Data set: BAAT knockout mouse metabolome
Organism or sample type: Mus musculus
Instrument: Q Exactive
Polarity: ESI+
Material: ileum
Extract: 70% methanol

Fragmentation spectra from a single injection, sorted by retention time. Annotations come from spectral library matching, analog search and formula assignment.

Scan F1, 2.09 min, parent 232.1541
top (50-100%)	85.028 [C4H5O2+]
high (15-50%)	232.154 [C11H22NO4+ (precursor)]
mid (4-15%)	60.081 [C3H10N+] 173.080 [C8H13O4+ (C3H9N lost)]
Assignment: Level 3: CAR 4:0 | C11H21NO4 | [M+H]+.

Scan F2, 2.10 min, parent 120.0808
top (50-100%)	120.081 [C8H10N+ (precursor)]
high (15-50%)	103.054 [C8H7+ (NH3 lost)]
mid (4-15%)	92.049 [C6H6N+ (C2H4 lost)] 93.070 [C7H9+ (HCN lost)]
low (0-4%)	65.039 74.060 78.026 91.066 93.044 95.049 102.092
Assignment: The ion is C8H10N+. Estimated probability 1.00.

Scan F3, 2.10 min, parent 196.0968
top (50-100%)	136.076 [C8H10NO+ tyrosine immonium]
high (15-50%)	89.060 119.049 [C8H7O+ (C2H7NO2 lost)] 137.060 [C8H9O2+ (C2H5NO lost)] 179.070 [C10H11O3+ (NH3 lost)]
mid (4-15%)	70.065 90.063 147.044 [C9H7O2+ (CH7NO lost)] 149.962
low (0-4%)	91.066 98.060 162.832 196.097 [C10H14NO3+ (precursor)]
Assignment: [M+H]+ of Tyrosine methyl ester (C10H13NO3); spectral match. COC(=O)C(N)Cc1ccc(O)cc1 Regioisomers cannot be ruled out by MS2.

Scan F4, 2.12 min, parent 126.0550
top (50-100%)	108.044 [C6H6NO+ (H2O lost)] 126.055 [C6H8NO2+ (precursor)]
high (15-50%)	80.049 [C5H6N+ (CH2O2 lost)] 84.044 [C4H6NO+ (C2H2O lost)]
mid (4-15%)	53.039 [C4H5+ (C2H3NO2 lost)] 55.055 [C4H7+ (C2HNO2 lost)] 56.050 [C3H6N+ (C3H2O2 lost)] 70.065 [C4H8N+ (C2O2 lost)] 81.033 [C5H5O+ (CH3NO lost)] 84.960 89.940 98.060 [C5H8NO+ (CO lost)] 107.950
low (0-4%)	71.929
Assignment: C6H8NO2+; most likely C6H7NO2 as [M+H]+. No structure assigned. Estimated probability 0.93.
Possible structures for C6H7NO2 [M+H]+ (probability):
  4-Aminocatechol, Nc1ccc(O)c(O)c1, p=0.13
  3-aminobenzene-1,2-diol, Nc1cccc(O)c1O, p=0.03
  4-aminobenzene-1,3-diol, Nc1ccc(O)cc1O, p=0.03
  something else, p=0.81

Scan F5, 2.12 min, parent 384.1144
top (50-100%)	252.072 [C9H10N5O4+ (*n1cnc2c(NC(CC(=O)O)C(=O)O)ncnc21)]
high (15-50%)	136.062 [C5H6N5+ protonated adenine] 162.077 [C7H8N5+] 192.051 [C7H6N5O2+] 384.114 [C14H18N5O8+ (precursor)]
mid (4-15%)	148.062 [C6H6N5+] 188.057 [C8H6N5O+] 206.067 [C8H8N5O2+] 234.062 [C9H8N5O3+]
low (0-4%)	57.034
Assignment: Neutral formula C14H17N5O8 ([M+H]+); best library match S-N6-succinyladenosine, SMILES C(O)C1OC(n2cnc3c(NC(CC(=O)O)C(=O)O)ncnc32)C(O)C1O. Compound class: Nucleosides, nucleotides, and analogues > Purine nucleosides.

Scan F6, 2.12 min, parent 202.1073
top (50-100%)	202.107 [C9H16NO4+ (precursor)]
high (15-50%)	57.070 [C4H9+] 67.054 [C5H7+] 72.044 [C3H6NO+] 98.024 [C4H4NO2+] 116.034 [C4H6NO3+ (C5H10O lost)] 124.076 [C7H10NO+ (C2H6O3 lost)] 142.086 [C7H12NO2+ (C2H4O2 lost)] 184.097 [C9H14NO3+ (H2O lost)]
mid (4-15%)	69.070 [C5H9+] 73.028 [C3H5O2+] 86.096 [C5H12N+] 160.060 [C6H10NO4+ (C3H6 lost)] 160.097 [C7H14NO3+ (C2H2O lost)]
Assignment: The ion is C9H16NO4+. Class: Organooxygen compounds. Estimated probability 1.00.

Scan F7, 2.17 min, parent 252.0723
top (50-100%)	162.077 [C7H8N5+ (C2H2O4 lost)] 252.072 [C9H10N5O4+ (precursor)]
high (15-50%)	136.062 [C5H6N5+] 148.061 [C6H6N5+] 188.056 [C8H6N5O+ (CH2O2 + H2O lost)] 192.051 [C7H6N5O2+ (C2H4O2 lost)]
mid (4-15%)	121.051 [C5H5N4+] 135.066 [C6H7N4+] 206.067 [C8H8N5O2+ (CH2O2 lost)] 234.061 [C9H8N5O3+ (H2O lost)]
low (0-4%)	119.035 160.060
Assignment: The ion is C9H10N5O4+. Class: Carboxylic acids and derivatives. Estimated probability 1.00.

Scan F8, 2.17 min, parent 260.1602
top (50-100%)	83.060 [C4H7N2+] 84.044 [C4H6NO+] 86.096 [C5H12N+] 242.149 [C11H20N3O3+ (H2O lost)] 243.134 [C11H19N2O4+ (NH3 lost)]
high (15-50%)	132.102 [C6H14NO2+] 197.129 [C10H17N2O2+ (CH5NO2 lost)]
mid (4-15%)	56.050 [C3H6N+] 101.071 [C4H9N2O+] 102.019 [C3H4NO3+] 129.066 [C5H9N2O2+] 168.208 196.145 [C10H18N3O+ (CH2O2 + H2O lost)] 237.996
Assignment: C11H22N3O4+; most likely C11H21N3O4 as [M+H]+. No structure assigned. Class: Carboxylic acids and derivatives. Estimated probability 0.97.
Possible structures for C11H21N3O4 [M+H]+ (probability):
  Gln-Ile, CCC(C)C(NC(=O)C(N)CCC(N)=O)C(=O)O, p=0.10
  Gln-Leu, CC(C)CC(NC(=O)C(N)CCC(N)=O)C(=O)O, p=0.06
  something else, p=0.84

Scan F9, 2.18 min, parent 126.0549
top (50-100%)	108.044 [C6H6NO+ (H2O lost)] 126.055 [C6H8NO2+ (precursor)]
high (15-50%)	80.049 [C5H6N+ (CH2O2 lost)] 84.044 [C4H6NO+ (C2H2O lost)]
mid (4-15%)	53.039 [C4H5+ (C2H3NO2 lost)] 55.054 [C4H7+ (C2HNO2 lost)] 56.050 [C3H6N+ (C3H2O2 lost)] 71.929 81.034 [C5H5O+ (CH3NO lost)] 84.081 84.959 89.940 98.060 [C5H8NO+ (CO lost)] 107.950
Assignment: C6H8NO2+; most likely C6H7NO2 as [M+H]+. No structure assigned. Estimated probability 0.93.
Possible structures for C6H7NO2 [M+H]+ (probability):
  4-Aminocatechol, Nc1ccc(O)c(O)c1, p=0.13
  3-aminobenzene-1,2-diol, Nc1cccc(O)c1O, p=0.03
  4-aminobenzene-1,3-diol, Nc1ccc(O)cc1O, p=0.03
  something else, p=0.81

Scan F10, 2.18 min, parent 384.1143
top (50-100%)	252.072 [C9H10N5O4+ (*n1cnc2c(NC(CC(=O)O)C(=O)O)ncnc21)]
high (15-50%)	136.062 [C5H6N5+ protonated adenine] 162.077 [C7H8N5+] 192.051 [C7H6N5O2+] 384.114 [C14H18N5O8+ (precursor)]
mid (4-15%)	148.062 [C6H6N5+] 188.056 [C8H6N5O+] 206.067 [C8H8N5O2+] 234.062 [C9H8N5O3+]
Assignment: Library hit: S-N6-succinyladenosine; C14H17N5O8; [M+H]+; O=C(O)CC(Nc1ncnc2c1ncn2C1OC(CO)C(O)C1O)C(=O)O. Regioisomers cannot be ruled out by MS2. (Purine nucleosides)

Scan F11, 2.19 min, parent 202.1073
top (50-100%)	202.107 [C9H16NO4+ (precursor)]
high (15-50%)	72.044 [C3H6NO+] 73.028 [C3H5O2+] 98.024 [C4H4NO2+] 116.034 [C4H6NO3+ (C5H10O lost)] 124.076 [C7H10NO+ (C2H6O3 lost)] 142.086 [C7H12NO2+ (C2H4O2 lost)] 184.097 [C9H14NO3+ (H2O lost)]
mid (4-15%)	55.018 [C3H3O+] 67.054 [C5H7+] 70.029 [C3H4NO+] 86.096 [C5H12N+] 95.049 [C6H7O+] 156.975
Assignment: The ion is C9H16NO4+. Class: Organooxygen compounds. Estimated probability 1.00.

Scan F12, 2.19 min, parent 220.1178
top (50-100%)	90.055 [C3H8NO2+]
high (15-50%)	124.076 [C7H10NO+ (C2H8O4 lost)] 184.097 [C9H14NO3+ (2 H2O lost)] 202.107 [C9H16NO4+ (H2O lost)] 220.118 [C9H18NO5+ (precursor)]
mid (4-15%)	57.070 [C4H9+] 59.049 [C3H7O+] 72.044 [C3H6NO+] 85.065 [C5H9O+] 95.049 [C6H7O+] 98.024 [C4H4NO2+] 103.075 [C5H11O2+ (*C(O)C(C)(C)CO)] 116.034 [C4H6NO3+ (*C(=O)NCCC(=O)O)] 142.086 [C7H12NO2+ (C2H6O3 lost)]
Assignment: Level 2: pantothenic acid | C9H17NO5 | [M+H]+ | CC(C)(CO)C(O)C(=O)NCCC(=O)O A positional isomer or stereoisomer could give the same spectrum. Belongs to Organic oxygen compounds > Organooxygen compounds.

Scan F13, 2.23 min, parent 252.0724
top (50-100%)	162.077 [C7H8N5+ (C2H2O4 lost)] 252.072 [C9H10N5O4+ (precursor)]
high (15-50%)	136.061 [C5H6N5+] 148.062 [C6H6N5+] 188.056 [C8H6N5O+ (CH2O2 + H2O lost)] 192.051 [C7H6N5O2+ (C2H4O2 lost)] 206.067 [C8H8N5O2+ (CH2O2 lost)]
mid (4-15%)	121.051 [C5H5N4+] 135.066 [C6H7N4+] 160.062 [C7H6N5+ (C2H4O4 lost)] 234.062 [C9H8N5O3+ (H2O lost)] 234.222
low (0-4%)	89.910 94.039
Assignment: The ion is C9H10N5O4+. Class: Carboxylic acids and derivatives. Estimated probability 1.00.

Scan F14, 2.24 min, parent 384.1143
top (50-100%)	252.072 [C9H10N5O4+ (*n1cnc2c(NC(CC(=O)O)C(=O)O)ncnc21)]
high (15-50%)	136.062 [C5H6N5+ protonated adenine] 162.077 [C7H8N5+] 192.051 [C7H6N5O2+] 384.114 [C14H18N5O8+ (precursor)]
mid (4-15%)	148.062 [C6H6N5+] 188.056 [C8H6N5O+] 206.067 [C8H8N5O2+] 234.062 [C9H8N5O3+]
Assignment: S-N6-succinyladenosine, C14H17N5O8, [M+H]+, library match (level 2). SMILES n1(C2OC(CO)C(O)C2O)cnc2c(NC(CC(=O)O)C(=O)O)ncnc21 No standard was run, so an isomer is possible.

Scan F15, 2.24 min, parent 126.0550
top (50-100%)	108.044 [C6H6NO+ (H2O lost)] 126.055 [C6H8NO2+ (precursor)]
high (15-50%)	80.049 [C5H6N+ (CH2O2 lost)] 84.044 [C4H6NO+ (C2H2O lost)]
mid (4-15%)	53.039 [C4H5+ (C2H3NO2 lost)] 56.050 [C3H6N+ (C3H2O2 lost)] 70.065 [C4H8N+ (C2O2 lost)] 81.034 [C5H5O+ (CH3NO lost)] 84.959 98.060 [C5H8NO+ (CO lost)] 107.950 109.028 [C6H5O2+ (NH3 lost)]
low (0-4%)	71.929 91.063
Assignment: C6H8NO2+; most likely C6H7NO2 as [M+H]+. No structure assigned. Estimated probability 0.93.
Possible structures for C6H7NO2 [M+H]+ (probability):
  4-Aminocatechol, Nc1ccc(O)c(O)c1, p=0.13
  3-aminobenzene-1,2-diol, Nc1cccc(O)c1O, p=0.03
  4-aminobenzene-1,3-diol, Nc1ccc(O)cc1O, p=0.03
  something else, p=0.81

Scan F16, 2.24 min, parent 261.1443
top (50-100%)	84.044 [C4H6NO+] 86.096 [C5H12N+]
high (15-50%)	102.055 [C4H8NO2+] 132.102 [C6H14NO2+] 197.129 [C10H17N2O2+ (CH2O2 + H2O lost)] 243.134 [C11H19N2O4+ (H2O lost)]
mid (4-15%)	72.081 [C4H10N+] 109.999 162.076 [C6H12NO4+ (C5H9NO lost)] 225.123 [C11H17N2O3+ (2 H2O lost)]
Assignment: C11H21N2O5+; most likely C11H20N2O5 as [M+H]+. No structure assigned. Class: Carboxylic acids and derivatives. Estimated probability 0.97.
Possible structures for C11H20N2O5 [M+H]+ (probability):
  glutamylisoleucine, CCC(C)C(NC(=O)C(N)CCC(=O)O)C(=O)O, p=0.43
  Glu-Leu, CC(C)CC(NC(=O)C(N)CCC(=O)O)C(=O)O, p=0.03
  gamma-Glu-Ile, CCC(C)C(NC(=O)CCC(N)C(=O)O)C(=O)O, p=0.03
  something else, p=0.51

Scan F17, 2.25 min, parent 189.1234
top (50-100%)	86.096 [C5H12N+]
high (15-50%)	132.102 [C6H14NO2+ (C2H3NO lost)] 143.118 [C7H15N2O+ (CH2O2 lost)]
mid (4-15%)	97.101 [C7H13+ (CH4N2O3 lost)] 125.096
low (0-4%)	55.054 83.085 120.965
Assignment: C8H17N2O3+; most likely C8H16N2O3 as [M+H]+. No structure assigned. Estimated probability 0.96.
Possible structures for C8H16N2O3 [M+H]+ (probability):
  Gly-Ile, CCC(C)C(NC(=O)CN)C(=O)O, p=0.15
  Gly-Leu, CC(C)CC(NC(=O)CN)C(=O)O, p=0.12
  something else, p=0.73

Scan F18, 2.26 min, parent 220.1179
top (50-100%)	90.055 [C3H8NO2+]
high (15-50%)	98.024 [C4H4NO2+] 124.076 [C7H10NO+ (C2H8O4 lost)] 184.097 [C9H14NO3+ (2 H2O lost)] 202.107 [C9H16NO4+ (H2O lost)] 220.118 [C9H18NO5+ (precursor)]
mid (4-15%)	57.070 [C4H9+] 70.029 [C3H4NO+] 72.044 [C3H6NO+] 85.065 [C5H9O+] 95.049 [C6H7O+] 103.075 [C5H11O2+ (*C(O)C(C)(C)CO)] 116.034 [C4H6NO3+ (*C(=O)NCCC(=O)O)] 142.086 [C7H12NO2+ (C2H6O3 lost)]
Assignment: [M+H]+ of pantothenic acid (C9H17NO5); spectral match. CC(C)(CO)C(O)C(=O)NCCC(=O)O

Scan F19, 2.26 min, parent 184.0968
top (50-100%)	124.076 [C7H10NO+ (C2H4O2 lost)] 184.097 [C9H14NO3+ (precursor)]
high (15-50%)	67.054 [C5H7+] 95.049 [C6H7O+ (C3H7NO2 lost)] 142.050 [C6H8NO3+ (C3H6 lost)] 166.087 [C9H12NO2+ (H2O lost)]
mid (4-15%)	56.942 68.049 [C4H6N+] 86.096 [C5H12N+ (C4H2O3 lost)] 96.081 [C6H10N+ (C3H4O3 lost)] 113.963 142.086 [C7H12NO2+ (C2H2O lost)]
Assignment: The ion is C9H14NO3+. Estimated probability 1.00.

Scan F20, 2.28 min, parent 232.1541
top (50-100%)	85.028 [C4H5O2+]
high (15-50%)	232.154 [C11H22NO4+ (precursor)]
mid (4-15%)	60.081 [C3H10N+] 173.081 [C8H13O4+ (C3H9N lost)]
Assignment: [M]+ of CAR 4:0, C11H22NO4; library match, given at the level the spectrum supports. Branching and the place of the chain on the backbone are not determined. Belongs to acylcarnitine.

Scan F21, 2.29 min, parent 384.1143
top (50-100%)	252.072 [C9H10N5O4+ (*n1cnc2c(NC(CC(=O)O)C(=O)O)ncnc21)]
high (15-50%)	136.062 [C5H6N5+ protonated adenine] 162.077 [C7H8N5+] 192.051 [C7H6N5O2+] 384.114 [C14H18N5O8+ (precursor)]
mid (4-15%)	148.061 [C6H6N5+] 188.056 [C8H6N5O+] 206.067 [C8H8N5O2+] 234.062
Assignment: Level 2: S-N6-succinyladenosine | C14H17N5O8 | [M+H]+ | OC1C(CO)OC(n2cnc3c(NC(CC(=O)O)C(=O)O)ncnc32)C1O

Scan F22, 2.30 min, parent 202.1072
top (50-100%)	202.107 [C9H16NO4+ (precursor)]
high (15-50%)	73.028 [C3H5O2+] 98.023 [C4H4NO2+] 116.034 [C4H6NO3+ (C5H10O lost)] 124.075 [C7H10NO+ (C2H6O3 lost)] 142.086 [C7H12NO2+ (C2H4O2 lost)] 184.097 [C9H14NO3+ (H2O lost)]
mid (4-15%)	57.070 [C4H9+] 69.070 [C5H9+] 72.044 [C3H6NO+] 85.065 [C5H9O+] 86.096 [C5H12N+] 95.049 [C6H7O+] 160.096 [C7H14NO3+ (C2H2O lost)]
Assignment: The ion is C9H16NO4+. Class: Organooxygen compounds. Estimated probability 1.00.

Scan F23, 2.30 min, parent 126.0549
top (50-100%)	108.044 [C6H6NO+ (H2O lost)] 126.055 [C6H8NO2+ (precursor)]
high (15-50%)	80.049 [C5H6N+ (CH2O2 lost)]
mid (4-15%)	53.039 [C4H5+ (C2H3NO2 lost)] 70.065 [C4H8N+ (C2O2 lost)] 81.034 [C5H5O+ (CH3NO lost)] 84.044 [C4H6NO+ (C2H2O lost)] 84.960 89.940 98.060 [C5H8NO+ (CO lost)] 107.950
low (0-4%)	56.050 71.929 84.081
Assignment: C6H8NO2+; most likely C6H7NO2 as [M+H]+. No structure assigned. Estimated probability 0.93.
Possible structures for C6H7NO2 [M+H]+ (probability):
  4-Aminocatechol, Nc1ccc(O)c(O)c1, p=0.13
  3-aminobenzene-1,2-diol, Nc1cccc(O)c1O, p=0.03
  4-aminobenzene-1,3-diol, Nc1ccc(O)cc1O, p=0.03
  something else, p=0.81

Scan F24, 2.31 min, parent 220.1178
top (50-100%)	90.055 [C3H8NO2+] 220.118 [C9H18NO5+ (precursor)]
high (15-50%)	124.076 [C7H10NO+ (C2H8O4 lost)] 184.097 [C9H14NO3+ (2 H2O lost)] 202.107 [C9H16NO4+ (H2O lost)]
mid (4-15%)	57.070 [C4H9+] 70.029 [C3H4NO+] 72.044 [C3H6NO+] 85.065 [C5H9O+] 95.049 [C6H7O+] 98.024 [C4H4NO2+] 103.075 [C5H11O2+ (*C(O)C(C)(C)CO)] 116.034 [C4H6NO3+ (*C(=O)NCCC(=O)O)] 142.086 [C7H12NO2+ (C2H6O3 lost)]
Assignment: pantothenic acid, C9H17NO5, [M+H]+, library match (level 2). SMILES CC(C)(CO)C(O)C(=O)NCCC(=O)O Isomers are not excluded.

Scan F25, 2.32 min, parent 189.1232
top (50-100%)	86.096 [C5H12N+]
high (15-50%)	132.102 [C6H14NO2+ (C2H3NO lost)] 143.118 [C7H15N2O+ (CH2O2 lost)]
low (0-4%)	97.101 189.124 [C8H17N2O3+ (precursor)]
Assignment: C8H17N2O3+; most likely C8H16N2O3 as [M+H]+. No structure assigned. Estimated probability 0.97.
Possible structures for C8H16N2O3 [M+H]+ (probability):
  Gly-Ile, CCC(C)C(NC(=O)CN)C(=O)O, p=0.15
  Gly-Leu, CC(C)CC(NC(=O)CN)C(=O)O, p=0.12
  something else, p=0.73

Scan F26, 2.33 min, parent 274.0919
top (50-100%)	71.049 [C4H7O+] 121.028 [C7H5O2+]
high (15-50%)	60.044 [C2H6NO+] 85.028 [C4H5O2+] 96.044 [C5H6NO+] 150.055 [C8H8NO2+] 151.039 [C8H7O3+] 167.034 [C8H7O4+] 197.044 [C9H9O5+ (C2H7NO2 lost)] 274.091 [C11H16NO7+ (precursor)]
mid (4-15%)	95.049 [C6H7O+] 110.060 [C6H8NO+] 132.044 [C8H6NO+] 196.061 [C9H10NO4+ (C2H6O3 lost)]
Assignment: The ion is C11H16NO7+. Estimated probability 1.00.

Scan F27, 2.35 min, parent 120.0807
top (50-100%)	120.081 [C8H10N+ (precursor)]
high (15-50%)	103.054 [C8H7+ (NH3 lost)]
mid (4-15%)	93.070 [C7H9+ (HCN lost)]
low (0-4%)	65.039 91.054 [C7H7+ (CH3N lost)] 92.049 [C6H6N+ (C2H4 lost)] 95.049 97.008 102.091
Assignment: The ion is C8H10N+. Class: Organonitrogen compounds. Estimated probability 1.00.

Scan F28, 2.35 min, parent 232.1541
top (50-100%)	85.028 [C4H5O2+]
high (15-50%)	232.154 [C11H22NO4+ (precursor)]
mid (4-15%)	60.081 [C3H10N+] 173.081 [C8H13O4+ (C3H9N lost)]
Assignment: [M]+ of CAR 4:0, C11H22NO4; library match, given at the level the spectrum supports. The spectrum gives chain length, not branching or attachment site.

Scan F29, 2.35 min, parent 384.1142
top (50-100%)	252.072 [C9H10N5O4+ (*n1cnc2c(NC(CC(=O)O)C(=O)O)ncnc21)]
high (15-50%)	162.077 [C7H8N5+] 192.052 [C7H6N5O2+] 384.114 [C14H18N5O8+ (precursor)]
mid (4-15%)	136.062 [C5H6N5+ protonated adenine] 148.062 [C6H6N5+] 188.057 [C8H6N5O+] 206.067 [C8H8N5O2+] 234.062 [C9H8N5O3+]
low (0-4%)	57.034
Assignment: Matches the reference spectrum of S-N6-succinyladenosine. Formula C14H17N5O8, ion [M+H]+, structure O=C(O)CC(Nc1ncnc2c1ncn2C1OC(CO)C(O)C1O)C(=O)O.

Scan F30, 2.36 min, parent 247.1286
top (50-100%)	86.096 [C5H12N+] 88.039 [C3H6NO2+] 132.102 [C6H14NO2+]
high (15-50%)	69.070 [C5H9+] 141.102 [C7H13N2O+] 166.086 [C9H12NO2+ (CH7NO3 lost)] 201.123 [C9H17N2O3+ (CH2O2 lost)] 212.092 [C10H14NO4+ (H2O + NH3 lost)] 247.128 [C10H19N2O5+ (precursor)]
mid (4-15%)	110.024 [C5H4NO2+] 113.107 [C6H13N2+] 183.114 187.108 [C8H15N2O3+ (C2H4O2 lost)] 229.118 [C10H17N2O4+ (H2O lost)]
Assignment: [M+H]+ of C10H18N2O5. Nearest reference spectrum aspartylleucine, CC(C)CC(NC(=O)C(N)CC(=O)O)C(=O)O; the fit is partial, so an isomer is as likely. Belongs to Organic acids and derivatives > Carboxylic acids and derivatives.

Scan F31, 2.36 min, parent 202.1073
top (50-100%)	202.107 [C9H16NO4+ (precursor)]
high (15-50%)	57.070 [C4H9+] 69.070 [C5H9+] 72.044 [C3H6NO+] 73.028 [C3H5O2+] 85.065 [C5H9O+] 96.045 [C5H6NO+] 98.024 [C4H4NO2+] 116.034 [C4H6NO3+ (C5H10O lost)] 124.076 [C7H10NO+ (C2H6O3 lost)] 142.086 [C7H12NO2+ (C2H4O2 lost)] 160.060 [C6H10NO4+ (C3H6 lost)] 184.097 [C9H14NO3+ (H2O lost)]
mid (4-15%)	70.029 [C3H4NO+]
Assignment: The ion is C9H16NO4+. Class: Organooxygen compounds. Estimated probability 1.00.

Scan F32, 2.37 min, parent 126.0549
top (50-100%)	108.044 [C6H6NO+ (H2O lost)] 126.055 [C6H8NO2+ (precursor)]
high (15-50%)	80.049 [C5H6N+ (CH2O2 lost)] 84.044 [C4H6NO+ (C2H2O lost)]
mid (4-15%)	70.065 [C4H8N+ (C2O2 lost)] 71.929 81.034 [C5H5O+ (CH3NO lost)] 84.960 89.940 98.060 [C5H8NO+ (CO lost)] 107.950
low (0-4%)	56.050 102.956 109.028 [C6H5O2+ (NH3 lost)]
Assignment: C6H8NO2+; most likely C6H7NO2 as [M+H]+. No structure assigned. Estimated probability 0.93.
Possible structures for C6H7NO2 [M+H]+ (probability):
  4-Aminocatechol, Nc1ccc(O)c(O)c1, p=0.13
  3-aminobenzene-1,2-diol, Nc1cccc(O)c1O, p=0.03
  4-aminobenzene-1,3-diol, Nc1ccc(O)cc1O, p=0.03
  something else, p=0.81

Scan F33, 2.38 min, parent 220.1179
top (50-100%)	90.055 [C3H8NO2+]
high (15-50%)	184.097 [C9H14NO3+ (2 H2O lost)] 202.107 [C9H16NO4+ (H2O lost)] 220.117 [C9H18NO5+ (precursor)]
mid (4-15%)	57.070 [C4H9+] 67.054 [C5H7+] 72.044 [C3H6NO+] 85.065 [C5H9O+] 95.049 [C6H7O+] 98.024 [C4H4NO2+] 103.075 [C5H11O2+ (*C(O)C(C)(C)CO)] 116.034 [C4H6NO3+ (*C(=O)NCCC(=O)O)] 124.076 [C7H10NO+ (C2H8O4 lost)] 142.086 [C7H12NO2+ (C2H6O3 lost)]
Assignment: [M+H]+ of pantothenic acid (C9H17NO5); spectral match. CC(C)(CO)C(O)C(=O)NCCC(=O)O. Compound class: Organic oxygen compounds > Organooxygen compounds.
